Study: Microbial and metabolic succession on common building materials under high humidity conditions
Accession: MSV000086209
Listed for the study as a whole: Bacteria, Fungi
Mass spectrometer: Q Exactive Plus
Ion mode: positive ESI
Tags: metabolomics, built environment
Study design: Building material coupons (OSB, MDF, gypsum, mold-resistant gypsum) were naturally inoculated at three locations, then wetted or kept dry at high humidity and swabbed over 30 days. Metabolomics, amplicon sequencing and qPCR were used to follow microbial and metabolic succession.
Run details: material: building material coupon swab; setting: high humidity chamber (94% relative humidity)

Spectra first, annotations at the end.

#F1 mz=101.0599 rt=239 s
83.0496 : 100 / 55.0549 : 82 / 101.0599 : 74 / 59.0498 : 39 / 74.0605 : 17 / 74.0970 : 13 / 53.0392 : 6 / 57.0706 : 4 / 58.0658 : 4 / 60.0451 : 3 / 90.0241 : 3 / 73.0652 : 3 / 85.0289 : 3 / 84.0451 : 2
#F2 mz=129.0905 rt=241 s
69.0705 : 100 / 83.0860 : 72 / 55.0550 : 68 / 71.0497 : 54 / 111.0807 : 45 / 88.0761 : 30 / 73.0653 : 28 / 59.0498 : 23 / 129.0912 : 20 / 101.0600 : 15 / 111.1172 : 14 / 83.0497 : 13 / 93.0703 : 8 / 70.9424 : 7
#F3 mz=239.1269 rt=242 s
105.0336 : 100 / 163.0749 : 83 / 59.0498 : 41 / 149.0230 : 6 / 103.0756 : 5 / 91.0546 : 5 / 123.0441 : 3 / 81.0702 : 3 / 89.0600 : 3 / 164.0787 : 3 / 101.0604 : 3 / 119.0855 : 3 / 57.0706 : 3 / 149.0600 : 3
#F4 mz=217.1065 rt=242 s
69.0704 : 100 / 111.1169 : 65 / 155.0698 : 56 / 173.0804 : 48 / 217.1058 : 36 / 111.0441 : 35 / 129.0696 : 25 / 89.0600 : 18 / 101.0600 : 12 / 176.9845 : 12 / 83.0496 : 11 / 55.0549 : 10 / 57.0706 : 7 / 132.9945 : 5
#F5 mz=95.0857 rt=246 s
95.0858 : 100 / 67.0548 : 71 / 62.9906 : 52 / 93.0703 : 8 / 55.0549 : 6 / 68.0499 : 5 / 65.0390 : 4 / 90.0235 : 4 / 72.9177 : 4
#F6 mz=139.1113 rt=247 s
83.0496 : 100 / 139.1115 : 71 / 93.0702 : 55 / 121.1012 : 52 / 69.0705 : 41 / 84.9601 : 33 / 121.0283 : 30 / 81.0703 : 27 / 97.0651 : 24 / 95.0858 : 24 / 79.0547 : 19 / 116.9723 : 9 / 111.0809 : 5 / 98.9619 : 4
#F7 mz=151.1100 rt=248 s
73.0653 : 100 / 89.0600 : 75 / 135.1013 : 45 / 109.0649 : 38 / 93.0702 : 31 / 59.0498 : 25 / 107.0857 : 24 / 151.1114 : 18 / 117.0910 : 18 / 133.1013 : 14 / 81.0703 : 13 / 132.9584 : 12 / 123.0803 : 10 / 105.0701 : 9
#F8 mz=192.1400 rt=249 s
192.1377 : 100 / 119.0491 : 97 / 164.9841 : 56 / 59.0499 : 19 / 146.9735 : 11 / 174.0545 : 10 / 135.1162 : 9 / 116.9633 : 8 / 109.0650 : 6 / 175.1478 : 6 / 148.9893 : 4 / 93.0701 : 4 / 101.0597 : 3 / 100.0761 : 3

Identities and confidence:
F1 (101.0599): Composition C5H9O2+; not identified further. Possibly formed in the source.
Peak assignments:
53.0392 C4H5+
55.0549 C4H7+
59.0498 C3H7O+
83.0496 C5H7O+
101.0599 C5H9O2+ (precursor)
F2 (129.0905): Likely formula C7H12O2 ([M+H]+, ion C7H13O2+).
Peak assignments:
55.0550 C4H7+
59.0498 C3H7O+
69.0705 C5H9+
71.0497 C4H7O+
73.0653 C4H9O+
83.0497 C5H7O+
83.0860 C6H11+
93.0703 C7H9+
101.0600 C5H9O2+
111.0807 C7H11O+
129.0912 C7H13O2+ (precursor)
F3 (239.1269): Likely formula C13H18O4 ([M+H]+, ion C13H19O4+).
Peak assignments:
59.0498 C3H7O+
91.0546 C7H7+
103.0756 C5H11O2+
105.0336 C7H5O+
163.0749 C10H11O2+
Ranked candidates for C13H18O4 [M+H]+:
2-[2-(2-methoxyethoxy)ethoxy]-1-phenylethanone, COCCOCCOCC(=O)c1ccccc1 (14%)
1-(2-hydroxypropoxy)propan-2-yl benzoate, CC(O)COCC(C)OC(=O)c1ccccc1 (9%)
something else (77%)
F4 (217.1065): Composition C10H17O5+; not identified further.
Peak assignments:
55.0549 C4H7+
57.0706 C4H9+
69.0704 C5H9+
83.0496 C5H7O+
89.0600 C4H9O2+
101.0600 C5H9O2+
111.0441 C6H7O2+
111.1169 C8H15+
155.0698 C8H11O3+
173.0804 C8H13O4+
217.1058 C10H17O5+ (precursor)
F5 (95.0857): Composition C7H11+; not identified further.
Peak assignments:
55.0549 C4H7+
65.0390 C5H5+
67.0548 C5H7+
95.0858 C7H11+ (precursor)
F6 (139.1113): Composition C9H15O+; not identified further.
Peak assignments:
69.0705 C5H9+
79.0547 C6H7+
81.0703 C6H9+
83.0496 C5H7O+
93.0702 C7H9+
95.0858 C7H11+
97.0651 C6H9O+
111.0809 C7H11O+
121.1012 C9H13+
139.1115 C9H15O+ (precursor)
F7 (151.1100): Composition C10H15O+; not identified further.
Peak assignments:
59.0498 C3H7O+
73.0653 C4H9O+
81.0703 C6H9+
93.0702 C7H9+
105.0701 C8H9+
107.0857 C8H11+
109.0649 C7H9O+
123.0803 C8H11O+
133.1013 C10H13+
151.1114 C10H15O+ (precursor)
F8 (192.1400): Composition C12H18NO+; not identified further.
Peak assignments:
59.0499 C3H7O+
109.0650 C7H9O+
119.0491 C8H7O+
135.1162 C10H15+
192.1377 C12H18NO+ (precursor)
